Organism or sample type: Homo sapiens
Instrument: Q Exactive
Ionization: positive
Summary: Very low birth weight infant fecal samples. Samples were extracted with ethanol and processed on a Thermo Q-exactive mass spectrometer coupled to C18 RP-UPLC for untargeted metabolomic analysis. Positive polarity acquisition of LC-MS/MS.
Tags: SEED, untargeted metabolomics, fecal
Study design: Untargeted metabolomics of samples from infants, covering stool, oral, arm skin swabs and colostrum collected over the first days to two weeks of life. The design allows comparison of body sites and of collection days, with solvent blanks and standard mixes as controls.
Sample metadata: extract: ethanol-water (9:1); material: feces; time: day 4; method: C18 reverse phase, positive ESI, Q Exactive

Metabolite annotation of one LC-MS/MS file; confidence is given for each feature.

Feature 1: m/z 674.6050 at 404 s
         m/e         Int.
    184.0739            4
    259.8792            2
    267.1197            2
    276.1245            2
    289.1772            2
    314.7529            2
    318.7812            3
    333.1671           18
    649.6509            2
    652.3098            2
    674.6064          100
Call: Unassigned.

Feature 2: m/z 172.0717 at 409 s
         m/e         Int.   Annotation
     59.0608            3
     70.0404            2
     72.0447            6    C3H6NO+
     89.0710            8 C3H9N2O+ (C3HNO2 lost)
    100.1121            5
    113.0345            2
    130.0612          100 C4H8N3O2+ (C2H2O lost)
    131.0655            4
    131.0811            2
    172.0719            4 C6H10N3O3+ (precursor)
Call: Ion C6H10N3O3+, likely [M+H]+ of C6H9N3O3; structure open.
Structure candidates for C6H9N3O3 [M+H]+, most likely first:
- CC(=O)NC1CNC(=O)NC1=O (in silico) 9%
- N-(4-methyl-2,5-dioxoimidazolidin-4-yl)acetamide, CC(=O)NC1(C)NC(=O)NC1=O 8%
- N-[(2,5-dioxoimidazolidin-4-yl)methyl]acetamide, CC(=O)NCC1NC(=O)NC1=O 7%
- N-(3-methyl-2,5-dioxoimidazolidin-4-yl)acetamide, CC(=O)NC1C(=O)NC(=O)N1C 5%
- something else 71%

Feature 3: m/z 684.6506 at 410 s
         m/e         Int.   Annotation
     55.0548            4
     56.0500            5     C3H6N+
     57.0705            7      C4H9+
     60.0449           89    C2H6NO+
     67.0547            5      C5H7+
     69.0702            7      C5H9+
     71.0860            5     C5H11+
     81.0701            7      C6H9+
     83.0857            6     C6H11+
     86.0602           11    C4H8NO+
     93.0700            5      C7H9+
     95.0857            7     C7H11+
     97.1012            7     C7H13+
    109.1011            5     C8H13+
    121.1015            5     C9H13+
    252.2684           10   C17H34N+
    264.2684           51   C18H34N+
    265.2486           11
    265.2733            5
    270.2792            5  C17H36NO+
    282.2787          100  C18H36NO+
    283.2825           17
    300.2887           24 C18H38NO2+
    301.2918            5
    384.3860            5 C24H50NO2+
    648.6255            5 C42H82NO3+ (2 H2O lost)
    666.6406           33 C42H84NO4+ (H2O lost)
    667.6423           14
Call: Ion formula C42H86NO5+; adduct and structure open.

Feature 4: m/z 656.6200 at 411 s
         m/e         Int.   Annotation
     56.0500            5     C3H6N+
     57.0340            6     C3H5O+
     57.0703            5      C4H9+
     59.0496           27     C3H7O+
     59.0608            5
     60.0449          100    C2H6NO+
     69.0701            6      C5H9+
     71.0857           11     C5H11+
     81.0701           12      C6H9+
     83.0857           10     C6H11+
     85.1012            5     C6H13+
     86.0601           11    C4H8NO+
     93.0699            6      C7H9+
     95.0856           15     C7H11+
    109.1017           10     C8H13+
    117.0904            5   C6H13O2+
    135.1169            5    C10H15+
    264.2680           52   C18H34N+
    265.2510           13   C18H33O+
    265.2744            6
    282.2787           95  C18H36NO+
    283.2852           20
    300.2890           28 C18H38NO2+
    301.2920            6
    620.5953            6 C40H78NO3+ (2 H2O lost)
    621.6001            5
    638.6107           32 C40H80NO4+ (H2O lost)
    639.6122           20
Call: Ion formula C40H82NO5+; adduct and structure open. Class: Sphingolipids.

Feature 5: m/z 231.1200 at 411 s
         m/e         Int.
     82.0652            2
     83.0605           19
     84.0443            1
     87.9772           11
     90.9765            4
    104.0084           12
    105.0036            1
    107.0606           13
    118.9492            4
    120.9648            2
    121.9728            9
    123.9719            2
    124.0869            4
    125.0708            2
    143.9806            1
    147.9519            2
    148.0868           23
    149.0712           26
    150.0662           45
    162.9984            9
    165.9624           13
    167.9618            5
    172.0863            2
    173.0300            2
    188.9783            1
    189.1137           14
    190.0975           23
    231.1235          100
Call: No confident match or formula.
